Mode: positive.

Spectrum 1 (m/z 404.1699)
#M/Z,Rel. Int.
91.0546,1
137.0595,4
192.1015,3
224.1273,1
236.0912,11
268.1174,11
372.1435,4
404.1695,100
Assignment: The ion is C21H26NO7+. Eluted at 4.2 min.
Peaks:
- 404.1695 C21H26NO7+ precursor
- 372.1435 C20H22NO6+ (CH4O lost)
- 268.1174 C13H18NO5+
- 236.0912 C12H14NO4+
- 224.1273 C12H18NO3+
- 192.1015 C11H14NO2+
- 137.0595 C8H9O2+
- 91.0546 C7H7+

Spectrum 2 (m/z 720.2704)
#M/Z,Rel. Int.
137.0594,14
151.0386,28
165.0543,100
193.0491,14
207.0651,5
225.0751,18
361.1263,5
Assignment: Level 3: C31H42O18 | [M+NH4]+ | Neonuezhenide or isomer | CC=C1C(OC2OC(CO)C(O)C(O)C2O)OC=C(C(=O)OC)C1CC(=O)OCC1OC(OCCc2ccc(O)c(O)c2)C(O)C(O)C1O. Class: Lipids and lipid-like molecules > Saccharolipids. Eluted at 4.2 min.
Peaks:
- 225.0751 C11H13O5+
- 207.0651 C11H11O4+
- 193.0491 C10H9O4+
- 165.0543 C9H9O3+
- 151.0386 C8H7O3+

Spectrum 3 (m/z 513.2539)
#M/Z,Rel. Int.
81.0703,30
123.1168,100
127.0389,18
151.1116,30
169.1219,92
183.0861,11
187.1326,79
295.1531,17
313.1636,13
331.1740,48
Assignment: Likely formula C22H40O13 ([M+H]+, ion C22H41O13+). Eluted at 4.3 min.
Peaks:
- 331.1740 C16H27O7+
- 187.1326 C10H19O3+
- 183.0861 C6H15O6+
- 169.1219 C10H17O2+
- 151.1116 C10H15O+
- 127.0389 C6H7O3+
- 123.1168 C9H15+
- 81.0703 C6H9+

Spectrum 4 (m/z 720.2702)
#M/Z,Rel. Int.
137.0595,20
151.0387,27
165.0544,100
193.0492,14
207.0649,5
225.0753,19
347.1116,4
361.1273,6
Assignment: [M+NH4]+ of C31H42O18: Neonuezhenide, CC=C1C(OC2OC(CO)C(O)C(O)C2O)OC=C(C(=O)OC)C1CC(=O)OCC1OC(OCCc2ccc(O)c(O)c2)C(O)C(O)C1O, or an isomer much like it. Class: Prenol lipids. Eluted at 4.3 min.
Chance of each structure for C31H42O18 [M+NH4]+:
- CC=C1C(OC2OC(CO)C(O)C(O)C2O)OC=C(C(=O)OC)C1CC(=O)OCCc1ccc(O)c(OC2OC(CO)C(O)C(O)C2O)c1 15%
- CC=C1C(OC2OC(CO)C(O)C(O)C2O)OC=C(C(=O)OC)C1CC(=O)OCCc1ccc(OC2OC(CO)C(O)C(O)C2O)c(O)c1 8%
- Neonuezhenide, CC=C1C(OC2OC(CO)C(O)C(O)C2O)OC=C(C(=O)OC)C1CC(=O)OCC1OC(OCCc2ccc(O)c(O)c2)C(O)C(O)C1O 4%
- none of these 73%
Peaks:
- 361.1273 C19H21O7+
- 347.1116 C18H19O7+
- 225.0753 C11H13O5+
- 207.0649 C11H11O4+
- 193.0492 C10H9O4+
- 165.0544 C9H9O3+
- 151.0387 C8H7O3+
- 137.0595 C8H9O2+

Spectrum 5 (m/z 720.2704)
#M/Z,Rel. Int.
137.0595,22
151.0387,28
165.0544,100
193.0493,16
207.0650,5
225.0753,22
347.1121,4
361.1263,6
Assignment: Tentative: Neonuezhenide (C31H42O18, [M+NH4]+), COC(=O)C1=COC(OC2OC(CO)C(O)C(O)C2O)C(=CC)C1CC(=O)OCC1OC(OCCc2ccc(O)c(O)c2)C(O)C(O)C1O, or a close isomer. Compound class: Lipids and lipid-like molecules > Saccharolipids. Eluted at 4.3 min.
Peaks:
- 225.0753 C11H13O5+
- 207.0650 C11H11O4+
- 193.0493 C10H9O4+
- 165.0544 C9H9O3+
- 151.0387 C8H7O3+
- 137.0595 C8H9O2+

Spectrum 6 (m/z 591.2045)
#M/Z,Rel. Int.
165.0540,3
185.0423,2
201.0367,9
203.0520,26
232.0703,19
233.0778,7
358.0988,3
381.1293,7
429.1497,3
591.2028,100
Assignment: Likely formula C27H36O13 ([M+Na]+, ion C27H36NaO13+). Eluted at 4.3 min.
Chance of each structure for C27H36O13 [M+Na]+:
- Guaiacylglycerol beta-sinapyl ether 7-O-glucoside, COc1cc(C(OC2OC(CO)C(O)C(O)C2O)C(CO)Oc2c(OC)cc(C=CCO)cc2OC)ccc1O 46%
- COc1cc(C=CCO)ccc1OC(CO)C(OC1OC(CO)C(O)C(O)C1O)c1cc(OC)c(O)c(OC)c1 13%
- Citrusin B, COc1cc(C(O)C(CO)Oc2c(OC)cc(C=CCO)cc2OC)ccc1OC1OC(CO)C(O)C(O)C1O 6%
- none of these 35%
Peaks:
- 591.2028 C27H36NaO13+ precursor
- 429.1497 C21H26NaO8+
- 381.1293 C20H22NaO6+
- 233.0778 C11H14NaO4+
- 232.0703 C11H13NaO4+•
- 203.0520 C6H12NaO6+
- 201.0367 C6H10NaO6+
- 185.0423 C6H10NaO5+
- 165.0540 C9H9O3+

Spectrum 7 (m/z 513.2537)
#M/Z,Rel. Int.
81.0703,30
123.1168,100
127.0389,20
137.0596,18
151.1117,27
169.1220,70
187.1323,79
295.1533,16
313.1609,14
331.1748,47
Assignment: Likely formula C22H40O13 ([M+H]+, ion C22H41O13+). Eluted at 4.3 min.
Peaks:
- 331.1748 C16H27O7+
- 187.1323 C10H19O3+
- 169.1220 C10H17O2+
- 151.1117 C10H15O+
- 137.0596 C8H9O2+
- 127.0389 C6H7O3+
- 123.1168 C9H15+
- 81.0703 C6H9+

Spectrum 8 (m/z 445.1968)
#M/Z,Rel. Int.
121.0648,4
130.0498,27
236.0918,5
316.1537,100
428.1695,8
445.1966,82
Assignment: The ion is C23H29N2O7+. Class: Carboxylic acids and derivatives. Eluted at 4.3 min.
Peaks:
- 445.1966 C23H29N2O7+ precursor
- 428.1695 C23H26NO7+ (NH3 lost)
- 316.1537 C18H22NO4+
- 236.0918 C12H14NO4+
- 130.0498 C5H8NO3+
- 121.0648 C8H9O+

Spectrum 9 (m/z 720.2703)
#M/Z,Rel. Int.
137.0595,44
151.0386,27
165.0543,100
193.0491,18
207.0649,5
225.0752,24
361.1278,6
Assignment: Formula C31H42O18, ion [M+NH4]+. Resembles Neonuezhenide (CC=C1C(OC2OC(CO)C(O)C(O)C2O)OC=C(C(=O)OC)C1CC(=O)OCC1OC(OCCc2ccc(O)c(O)c2)C(O)C(O)C1O) but not peak for peak; possibly an isomer. (Saccharolipids). Eluted at 4.3 min.
Peaks:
- 225.0752 C11H13O5+
- 207.0649 C11H11O4+
- 193.0491 C10H9O4+
- 165.0543 C9H9O3+
- 151.0386 C8H7O3+
- 137.0595 C8H9O2+

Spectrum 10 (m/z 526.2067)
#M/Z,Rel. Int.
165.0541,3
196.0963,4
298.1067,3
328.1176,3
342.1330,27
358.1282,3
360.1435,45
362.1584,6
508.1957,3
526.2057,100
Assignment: Tentative composition C28H32NO9+. This ion alone may not settle the call. Eluted at 4.3 min.
Peaks:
- 526.2057 C28H32NO9+ precursor
- 508.1957 C28H30NO8+ (H2O lost)
- 362.1584 C19H24NO6+
- 360.1435 C19H22NO6+
- 358.1282 C19H20NO6+
- 342.1330 C19H20NO5+
- 328.1176 C18H18NO5+
- 298.1067 C17H16NO4+
- 196.0963 C10H14NO3+
- 165.0541 C9H9O3+

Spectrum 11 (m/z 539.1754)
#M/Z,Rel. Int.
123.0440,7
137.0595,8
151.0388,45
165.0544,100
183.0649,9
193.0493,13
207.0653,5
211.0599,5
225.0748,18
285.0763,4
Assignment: The ion is C25H31O13+. Class: Prenol lipids. Eluted at 4.3 min.
Chance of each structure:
- CC=C1C2OC=C(C(=O)OC)C1CC(=O)OCC(c1ccc(O)c(O)c1)OCC1OC(O2)C(O)C(O)C1O as [M+H]+ 12%
- CC=C1C(OC2OC(CO)C(O)C(O)C2O)OC=C(C(=O)OC)C1CC(=O)OCC(O)c1ccc(O)c(O)c1 as [M+H-H2O]+ 8%
- CC=C1C(OC2OC(CO)C(O)C(O)C2O)OC=C(C(=O)OC)C1CC(=O)OC=Cc1ccc(O)c(O)c1 as [M+H]+ (in silico) 6%
- none of these 74%
Peaks:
- 285.0763 C16H13O5+
- 225.0748 C11H13O5+
- 211.0599 C10H11O5+
- 207.0653 C11H11O4+
- 193.0493 C10H9O4+
- 183.0649 C9H11O4+
- 165.0544 C9H9O3+
- 151.0388 C8H7O3+
- 137.0595 C8H9O2+
- 123.0440 C7H7O2+

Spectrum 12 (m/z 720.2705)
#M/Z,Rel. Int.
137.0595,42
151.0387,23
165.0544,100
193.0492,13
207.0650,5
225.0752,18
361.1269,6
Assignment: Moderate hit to Neonuezhenide, CC=C1C(OC2OC(CO)C(O)C(O)C2O)OC=C(C(=O)OC)C1CC(=O)OCC1OC(OCCc2ccc(O)c(O)c2)C(O)C(O)C1O; C31H42O18 as [M+NH4]+. The formula is firmer than the structure. (Saccharolipids). Eluted at 4.3 min.
Peaks:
- 225.0752 C11H13O5+
- 207.0650 C11H11O4+
- 193.0492 C10H9O4+
- 165.0544 C9H9O3+
- 151.0387 C8H7O3+
- 137.0595 C8H9O2+

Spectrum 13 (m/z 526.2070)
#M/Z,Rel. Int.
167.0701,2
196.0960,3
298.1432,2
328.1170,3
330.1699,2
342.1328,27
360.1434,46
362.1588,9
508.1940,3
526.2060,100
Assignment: Tentative composition C28H32NO9+. This ion alone may not settle the call. Eluted at 4.3 min.
Peaks:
- 526.2060 C28H32NO9+ precursor
- 508.1940 C28H30NO8+ (H2O lost)
- 362.1588 C19H24NO6+
- 360.1434 C19H22NO6+
- 342.1328 C19H20NO5+
- 330.1699 C19H24NO4+
- 328.1170 C18H18NO5+
- 298.1432 C18H20NO3+
- 196.0960 C10H14NO3+
- 167.0701 C9H11O3+

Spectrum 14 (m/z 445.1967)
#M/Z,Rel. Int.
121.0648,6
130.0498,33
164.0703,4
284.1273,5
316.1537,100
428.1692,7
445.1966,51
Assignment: The ion is C23H29N2O7+. Class: Carboxylic acids and derivatives. Eluted at 4.3 min.
Peaks:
- 445.1966 C23H29N2O7+ precursor
- 428.1692 C23H26NO7+ (NH3 lost)
- 316.1537 C18H22NO4+
- 284.1273 C17H18NO3+
- 164.0703 C9H10NO2+
- 130.0498 C5H8NO3+
- 121.0648 C8H9O+

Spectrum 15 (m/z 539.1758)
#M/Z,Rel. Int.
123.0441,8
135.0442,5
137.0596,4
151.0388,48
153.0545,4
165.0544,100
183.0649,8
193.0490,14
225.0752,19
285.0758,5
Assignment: The ion is C25H31O13+. Class: Prenol lipids. Eluted at 4.3 min.
Peaks:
- 285.0758 C16H13O5+
- 225.0752 C11H13O5+
- 193.0490 C10H9O4+
- 183.0649 C9H11O4+
- 165.0544 C9H9O3+
- 153.0545 C8H9O3+
- 151.0388 C8H7O3+
- 137.0596 C8H9O2+
- 135.0442 C8H7O2+
- 123.0441 C7H7O2+

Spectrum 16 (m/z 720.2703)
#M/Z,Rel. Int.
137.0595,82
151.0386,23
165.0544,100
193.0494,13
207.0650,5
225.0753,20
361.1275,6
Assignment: [M+NH4]+ of C31H42O18: Neonuezhenide, CC=C1C(OC2OC(CO)C(O)C(O)C2O)OC=C(C(=O)OC)C1CC(=O)OCC1OC(OCCc2ccc(O)c(O)c2)C(O)C(O)C1O, or an isomer much like it. Class: Prenol lipids. Eluted at 4.4 min.
Chance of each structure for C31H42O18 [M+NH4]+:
- CC=C1C(OC2OC(CO)C(O)C(O)C2O)OC=C(C(=O)OC)C1CC(=O)OCCc1ccc(O)c(OC2OC(CO)C(O)C(O)C2O)c1 15%
- CC=C1C(OC2OC(CO)C(O)C(O)C2O)OC=C(C(=O)OC)C1CC(=O)OCCc1ccc(OC2OC(CO)C(O)C(O)C2O)c(O)c1 8%
- Neonuezhenide, CC=C1C(OC2OC(CO)C(O)C(O)C2O)OC=C(C(=O)OC)C1CC(=O)OCC1OC(OCCc2ccc(O)c(O)c2)C(O)C(O)C1O 4%
- none of these 73%
Peaks:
- 361.1275 C19H21O7+
- 225.0753 C11H13O5+
- 207.0650 C11H11O4+
- 193.0494 C10H9O4+
- 165.0544 C9H9O3+
- 151.0386 C8H7O3+
- 137.0595 C8H9O2+

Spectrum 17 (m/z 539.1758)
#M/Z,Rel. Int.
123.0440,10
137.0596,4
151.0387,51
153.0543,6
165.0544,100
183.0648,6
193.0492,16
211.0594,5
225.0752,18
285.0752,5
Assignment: The ion is C25H31O13+. Class: Prenol lipids. Eluted at 4.4 min.
Peaks:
- 285.0752 C16H13O5+
- 225.0752 C11H13O5+
- 211.0594 C10H11O5+
- 193.0492 C10H9O4+
- 183.0648 C9H11O4+
- 165.0544 C9H9O3+
- 153.0543 C8H9O3+
- 151.0387 C8H7O3+
- 137.0596 C8H9O2+
- 123.0440 C7H7O2+

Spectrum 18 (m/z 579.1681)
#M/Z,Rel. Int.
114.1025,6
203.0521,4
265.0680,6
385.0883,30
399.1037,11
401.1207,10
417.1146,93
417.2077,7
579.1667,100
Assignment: Likely formula C25H32O14 ([M+Na]+, ion C25H32NaO14+). Class: Prenol lipids. Eluted at 4.4 min.
Chance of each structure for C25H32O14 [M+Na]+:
- CC=C1C(OC2OC(CO)C(O)C(O)C2O)OC=C(C(=O)OC)C1CC(=O)OCC(O)c1ccc(O)c(O)c1 9%
- 10-Hydroxyoleuropein, COC(=O)C1=COC(OC2OC(CO)C(O)C(O)C2O)C(=CCO)C1CC(=O)OCCc1ccc(O)c(O)c1 9%
- none of these 82%
Peaks:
- 579.1667 C25H32NaO14+ precursor
- 417.1146 C19H22NaO9+
- 401.1207 C19H22NaO8+
- 399.1037 C19H20NaO8+
- 385.0883 C18H18NaO8+
- 265.0680 C11H14NaO6+
- 203.0521 C6H12NaO6+

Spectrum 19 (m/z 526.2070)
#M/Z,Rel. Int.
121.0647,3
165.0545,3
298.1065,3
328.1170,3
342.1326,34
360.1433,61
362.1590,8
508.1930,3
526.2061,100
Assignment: Level 4: C28H32NO9+. Eluted at 4.4 min.
Peaks:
- 526.2061 C28H32NO9+ precursor
- 362.1590 C19H24NO6+
- 360.1433 C19H22NO6+
- 342.1326 C19H20NO5+
- 328.1170 C18H18NO5+
- 298.1065 C17H16NO4+
- 165.0545 C9H9O3+
- 121.0647 C8H9O+

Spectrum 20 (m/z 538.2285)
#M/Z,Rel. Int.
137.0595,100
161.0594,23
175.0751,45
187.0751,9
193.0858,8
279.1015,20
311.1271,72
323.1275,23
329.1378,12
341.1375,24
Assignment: Formula C26H32O11, ion [M+NH4]+. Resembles Dehydrodiconiferyl alcohol 4-O-beta-D-glucopyranoside (COc1cc(C2Oc3c(OC)cc(C=CCO)cc3C2CO)ccc1OC1OC(CO)C(O)C(O)C1O) but not peak for peak; possibly an isomer. Class: 2-arylbenzofuran flavonoids. Eluted at 4.4 min.
Peaks:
- 341.1375 C20H21O5+
- 329.1378 C19H21O5+
- 311.1271 C19H19O4+
- 279.1015 C18H15O3+
- 193.0858 C11H13O3+
- 187.0751 C12H11O2+
- 175.0751 C11H11O2+
- 161.0594 C10H9O2+
- 137.0595 C8H9O2+

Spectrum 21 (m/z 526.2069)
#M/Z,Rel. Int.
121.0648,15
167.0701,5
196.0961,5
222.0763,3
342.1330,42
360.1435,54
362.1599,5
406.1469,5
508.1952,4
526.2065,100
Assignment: Tentative composition C28H32NO9+. This ion alone may not settle the call. Eluted at 4.4 min.
Peaks:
- 526.2065 C28H32NO9+ precursor
- 508.1952 C28H30NO8+ (H2O lost)
- 362.1599 C19H24NO6+
- 360.1435 C19H22NO6+
- 342.1330 C19H20NO5+
- 222.0763 C11H12NO4+
- 196.0961 C10H14NO3+
- 167.0701 C9H11O3+
- 121.0648 C8H9O+

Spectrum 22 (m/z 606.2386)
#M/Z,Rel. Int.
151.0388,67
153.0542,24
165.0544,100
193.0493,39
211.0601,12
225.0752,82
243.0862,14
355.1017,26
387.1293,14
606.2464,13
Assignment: Likely formula C26H36O15 ([M+NH4]+, ion C26H40NO15+). Eluted at 4.4 min.
Peaks:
- 387.1293 C17H23O10+
- 355.1017 C16H19O9+
- 243.0862 C11H15O6+
- 225.0752 C11H13O5+
- 211.0601 C10H11O5+
- 193.0493 C10H9O4+
- 165.0544 C9H9O3+
- 153.0542 C8H9O3+
- 151.0388 C8H7O3+

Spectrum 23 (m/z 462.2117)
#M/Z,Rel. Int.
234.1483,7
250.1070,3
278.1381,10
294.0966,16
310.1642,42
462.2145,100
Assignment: Unknown. Eluted at 4.4 min.

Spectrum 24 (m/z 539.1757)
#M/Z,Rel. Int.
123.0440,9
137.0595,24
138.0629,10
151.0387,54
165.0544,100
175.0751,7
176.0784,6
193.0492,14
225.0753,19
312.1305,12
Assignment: The ion is C25H31O13+. Eluted at 4.4 min.
Chance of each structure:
- CC=C1C2OC=C(C(=O)OC)C1CC(=O)OCC(c1ccc(O)c(O)c1)OCC1OC(O2)C(O)C(O)C1O as [M+H]+ 12%
- CC=C1C(OC2OC(CO)C(O)C(O)C2O)OC=C(C(=O)OC)C1CC(=O)OCC(O)c1ccc(O)c(O)c1 as [M+H-H2O]+ 8%
- CC=C1C(OC2OC(CO)C(O)C(O)C2O)OC=C(C(=O)OC)C1CC(=O)OC=Cc1ccc(O)c(O)c1 as [M+H]+ (in silico) 6%
- none of these 74%
Peaks:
- 225.0753 C11H13O5+
- 193.0492 C10H9O4+
- 175.0751 C11H11O2+
- 165.0544 C9H9O3+
- 151.0387 C8H7O3+
- 137.0595 C8H9O2+
- 123.0440 C7H7O2+

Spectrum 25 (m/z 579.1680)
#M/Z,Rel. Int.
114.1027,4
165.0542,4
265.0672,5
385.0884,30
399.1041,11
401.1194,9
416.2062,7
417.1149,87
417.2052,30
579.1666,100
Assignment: Likely formula C25H32O14 ([M+Na]+, ion C25H32NaO14+). Class: Prenol lipids. Eluted at 4.4 min.
Chance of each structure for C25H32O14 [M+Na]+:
- CC=C1C(OC2OC(CO)C(O)C(O)C2O)OC=C(C(=O)OC)C1CC(=O)OCC(O)c1ccc(O)c(O)c1 9%
- 10-Hydroxyoleuropein, COC(=O)C1=COC(OC2OC(CO)C(O)C(O)C2O)C(=CCO)C1CC(=O)OCCc1ccc(O)c(O)c1 9%
- none of these 82%
Peaks:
- 579.1666 C25H32NaO14+ precursor
- 417.1149 C19H22NaO9+
- 401.1194 C19H22NaO8+
- 399.1041 C19H20NaO8+
- 385.0884 C18H18NaO8+
- 265.0672 C11H14NaO6+
- 165.0542 C9H9O3+

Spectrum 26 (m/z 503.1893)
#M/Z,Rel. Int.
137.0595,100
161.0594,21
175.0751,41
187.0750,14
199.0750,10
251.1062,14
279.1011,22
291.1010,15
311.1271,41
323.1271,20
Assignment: The ion is C26H31O10+. Eluted at 4.4 min.
Peaks:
- 323.1271 C20H19O4+
- 311.1271 C19H19O4+
- 291.1010 C19H15O3+
- 279.1011 C18H15O3+
- 251.1062 C17H15O2+
- 199.0750 C13H11O2+
- 187.0750 C12H11O2+
- 175.0751 C11H11O2+
- 161.0594 C10H9O2+
- 137.0595 C8H9O2+

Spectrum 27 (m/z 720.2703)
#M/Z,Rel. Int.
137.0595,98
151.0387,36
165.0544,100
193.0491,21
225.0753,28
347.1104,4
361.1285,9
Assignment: [M+NH4]+ of C31H42O18: Neonuezhenide, CC=C1C(OC2OC(CO)C(O)C(O)C2O)OC=C(C(=O)OC)C1CC(=O)OCC1OC(OCCc2ccc(O)c(O)c2)C(O)C(O)C1O, or an isomer much like it. Class: Prenol lipids. Eluted at 4.4 min.
Chance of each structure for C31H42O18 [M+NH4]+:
- CC=C1C(OC2OC(CO)C(O)C(O)C2O)OC=C(C(=O)OC)C1CC(=O)OCCc1ccc(O)c(OC2OC(CO)C(O)C(O)C2O)c1 15%
- CC=C1C(OC2OC(CO)C(O)C(O)C2O)OC=C(C(=O)OC)C1CC(=O)OCCc1ccc(OC2OC(CO)C(O)C(O)C2O)c(O)c1 8%
- Neonuezhenide, CC=C1C(OC2OC(CO)C(O)C(O)C2O)OC=C(C(=O)OC)C1CC(=O)OCC1OC(OCCc2ccc(O)c(O)c2)C(O)C(O)C1O 4%
- none of these 73%
Peaks:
- 361.1285 C19H21O7+
- 225.0753 C11H13O5+
- 193.0491 C10H9O4+
- 165.0544 C9H9O3+
- 151.0387 C8H7O3+
- 137.0595 C8H9O2+

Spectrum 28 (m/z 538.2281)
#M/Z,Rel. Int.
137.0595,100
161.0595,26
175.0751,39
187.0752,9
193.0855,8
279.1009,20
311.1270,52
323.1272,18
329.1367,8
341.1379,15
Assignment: Level 2: Dehydrodiconiferyl alcohol 4-O-beta-D-glucopyranoside | C26H32O11 | [M+NH4]+ | COc1cc(C2Oc3c(OC)cc(C=CCO)cc3C2CO)ccc1OC1OC(CO)C(O)C(O)C1O No standard was run, so an isomer is possible. (Phenylpropanoids and polyketides > 2-arylbenzofuran flavonoids). Eluted at 4.4 min.
Peaks:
- 341.1379 C20H21O5+
- 329.1367 C19H21O5+
- 311.1270 C19H19O4+
- 279.1009 C18H15O3+
- 193.0855 C11H13O3+
- 187.0752 C12H11O2+
- 175.0751 C11H11O2+
- 161.0595 C10H9O2+
- 137.0595 C8H9O2+

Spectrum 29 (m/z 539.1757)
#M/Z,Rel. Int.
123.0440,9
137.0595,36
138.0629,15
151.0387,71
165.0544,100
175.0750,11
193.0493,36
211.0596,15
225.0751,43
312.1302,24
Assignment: The ion is C25H31O13+. Eluted at 4.4 min.
Chance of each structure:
- CC=C1C2OC=C(C(=O)OC)C1CC(=O)OCC(c1ccc(O)c(O)c1)OCC1OC(O2)C(O)C(O)C1O as [M+H]+ 12%
- CC=C1C(OC2OC(CO)C(O)C(O)C2O)OC=C(C(=O)OC)C1CC(=O)OCC(O)c1ccc(O)c(O)c1 as [M+H-H2O]+ 8%
- CC=C1C(OC2OC(CO)C(O)C(O)C2O)OC=C(C(=O)OC)C1CC(=O)OC=Cc1ccc(O)c(O)c1 as [M+H]+ (in silico) 6%
- none of these 74%
Peaks:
- 225.0751 C11H13O5+
- 211.0596 C10H11O5+
- 193.0493 C10H9O4+
- 175.0750 C11H11O2+
- 165.0544 C9H9O3+
- 151.0387 C8H7O3+
- 137.0595 C8H9O2+
- 123.0440 C7H7O2+

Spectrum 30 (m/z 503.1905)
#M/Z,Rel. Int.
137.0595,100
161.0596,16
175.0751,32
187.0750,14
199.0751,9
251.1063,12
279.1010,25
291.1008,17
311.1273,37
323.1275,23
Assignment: The ion is C26H31O10+. Eluted at 4.4 min.
Peaks:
- 323.1275 C20H19O4+
- 311.1273 C19H19O4+
- 291.1008 C19H15O3+
- 279.1010 C18H15O3+
- 251.1063 C17H15O2+
- 199.0751 C13H11O2+
- 187.0750 C12H11O2+
- 175.0751 C11H11O2+
- 161.0596 C10H9O2+
- 137.0595 C8H9O2+

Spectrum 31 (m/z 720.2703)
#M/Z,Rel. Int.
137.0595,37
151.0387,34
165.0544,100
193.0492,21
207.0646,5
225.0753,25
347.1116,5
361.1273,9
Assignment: [M+NH4]+ of C31H42O18: Neonuezhenide, CC=C1C(OC2OC(CO)C(O)C(O)C2O)OC=C(C(=O)OC)C1CC(=O)OCC1OC(OCCc2ccc(O)c(O)c2)C(O)C(O)C1O, or an isomer much like it. Class: Prenol lipids. Eluted at 4.4 min.
Chance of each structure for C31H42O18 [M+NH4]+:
- CC=C1C(OC2OC(CO)C(O)C(O)C2O)OC=C(C(=O)OC)C1CC(=O)OCCc1ccc(O)c(OC2OC(CO)C(O)C(O)C2O)c1 15%
- CC=C1C(OC2OC(CO)C(O)C(O)C2O)OC=C(C(=O)OC)C1CC(=O)OCCc1ccc(OC2OC(CO)C(O)C(O)C2O)c(O)c1 8%
- Neonuezhenide, CC=C1C(OC2OC(CO)C(O)C(O)C2O)OC=C(C(=O)OC)C1CC(=O)OCC1OC(OCCc2ccc(O)c(O)c2)C(O)C(O)C1O 4%
- none of these 73%
Peaks:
- 361.1273 C19H21O7+
- 347.1116 C18H19O7+
- 225.0753 C11H13O5+
- 207.0646 C11H11O4+
- 193.0492 C10H9O4+
- 165.0544 C9H9O3+
- 151.0387 C8H7O3+
- 137.0595 C8H9O2+

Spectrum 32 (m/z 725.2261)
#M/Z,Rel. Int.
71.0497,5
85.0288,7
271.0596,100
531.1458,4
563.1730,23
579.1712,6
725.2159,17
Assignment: [M+H]+, C33H40O18, CC1OC(OCC2OC(Oc3cc(O)c4c(=O)cc(-c5ccc(O)cc5)oc4c3)C(OC3OC(C)C(O)C(O)C3O)C(O)C2O)C(O)C(O)C1O, Ligustroflavone [level 2] Isomers are not excluded. Compound class: Flavonoids. Eluted at 4.4 min.
Peaks:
- 579.1712 C27H31O14+
- 271.0596 C15H11O5+
- 85.0288 C4H5O2+
- 71.0497 C4H7O+

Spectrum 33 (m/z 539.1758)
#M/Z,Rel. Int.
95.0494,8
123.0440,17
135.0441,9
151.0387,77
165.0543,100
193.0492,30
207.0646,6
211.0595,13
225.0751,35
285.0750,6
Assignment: The ion is C25H31O13+. Eluted at 4.4 min.
Peaks:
- 285.0750 C16H13O5+
- 225.0751 C11H13O5+
- 211.0595 C10H11O5+
- 207.0646 C11H11O4+
- 193.0492 C10H9O4+
- 165.0543 C9H9O3+
- 151.0387 C8H7O3+
- 135.0441 C8H7O2+
- 123.0440 C7H7O2+
- 95.0494 C6H7O+

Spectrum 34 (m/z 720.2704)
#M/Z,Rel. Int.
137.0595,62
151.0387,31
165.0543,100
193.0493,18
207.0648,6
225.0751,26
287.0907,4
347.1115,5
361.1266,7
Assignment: [M+NH4]+ of C31H42O18: Neonuezhenide, CC=C1C(OC2OC(CO)C(O)C(O)C2O)OC=C(C(=O)OC)C1CC(=O)OCC1OC(OCCc2ccc(O)c(O)c2)C(O)C(O)C1O, or an isomer much like it. Class: Prenol lipids. Eluted at 4.5 min.
Chance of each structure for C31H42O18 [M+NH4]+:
- CC=C1C(OC2OC(CO)C(O)C(O)C2O)OC=C(C(=O)OC)C1CC(=O)OCCc1ccc(O)c(OC2OC(CO)C(O)C(O)C2O)c1 15%
- CC=C1C(OC2OC(CO)C(O)C(O)C2O)OC=C(C(=O)OC)C1CC(=O)OCCc1ccc(OC2OC(CO)C(O)C(O)C2O)c(O)c1 8%
- Neonuezhenide, CC=C1C(OC2OC(CO)C(O)C(O)C2O)OC=C(C(=O)OC)C1CC(=O)OCC1OC(OCCc2ccc(O)c(O)c2)C(O)C(O)C1O 4%
- none of these 73%
Peaks:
- 361.1266 C19H21O7+
- 347.1115 C18H19O7+
- 287.0907 C16H15O5+
- 225.0751 C11H13O5+
- 207.0648 C11H11O4+
- 193.0493 C10H9O4+
- 165.0543 C9H9O3+
- 151.0387 C8H7O3+
- 137.0595 C8H9O2+

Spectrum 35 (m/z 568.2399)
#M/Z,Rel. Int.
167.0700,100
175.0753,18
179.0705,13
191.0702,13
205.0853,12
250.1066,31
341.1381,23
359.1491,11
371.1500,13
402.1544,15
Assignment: The ion is C27H38NO12+. Class: 2-arylbenzofuran flavonoids. Eluted at 4.5 min.
Peaks:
- 402.1544 C21H24NO7+
- 371.1500 C24H21NO3+•
- 359.1491 C20H23O6+
- 341.1381 C20H21O5+
- 250.1066 C13H16NO4+
- 205.0853 C12H13O3+
- 191.0702 C11H11O3+
- 179.0705 C10H11O3+
- 175.0753 C11H11O2+
- 167.0700 C9H11O3+

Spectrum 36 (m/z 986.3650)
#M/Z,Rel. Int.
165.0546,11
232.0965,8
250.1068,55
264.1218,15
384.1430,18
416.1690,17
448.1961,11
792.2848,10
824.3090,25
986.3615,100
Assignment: No annotation. Eluted at 4.5 min.

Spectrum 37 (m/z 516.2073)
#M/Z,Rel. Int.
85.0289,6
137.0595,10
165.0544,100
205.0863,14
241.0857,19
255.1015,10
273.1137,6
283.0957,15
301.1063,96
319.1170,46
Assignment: Likely formula C23H30O12 ([M+NH4]+, ion C23H34NO12+). Eluted at 4.5 min.
Peaks:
- 319.1170 C17H19O6+
- 283.0957 C17H15O4+
- 255.1015 C16H15O3+
- 241.0857 C15H13O3+
- 205.0863 C12H13O3+
- 165.0544 C9H9O3+
- 137.0595 C8H9O2+
- 85.0289 C4H5O2+

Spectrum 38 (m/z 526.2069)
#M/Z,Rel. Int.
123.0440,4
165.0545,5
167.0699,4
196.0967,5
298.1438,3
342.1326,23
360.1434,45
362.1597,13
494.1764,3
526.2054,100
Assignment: Tentative composition C28H32NO9+. This ion alone may not settle the call. Eluted at 4.5 min.
Peaks:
- 526.2054 C28H32NO9+ precursor
- 362.1597 C19H24NO6+
- 360.1434 C19H22NO6+
- 342.1326 C19H20NO5+
- 298.1438 C18H20NO3+
- 196.0967 C10H14NO3+
- 167.0699 C9H11O3+
- 165.0545 C9H9O3+
- 123.0440 C7H7O2+

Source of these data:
Source: Olea europaea
Acquired on: Orbitrap Fusion
Setting: botanical garden, adult live plants
Material: stem
Data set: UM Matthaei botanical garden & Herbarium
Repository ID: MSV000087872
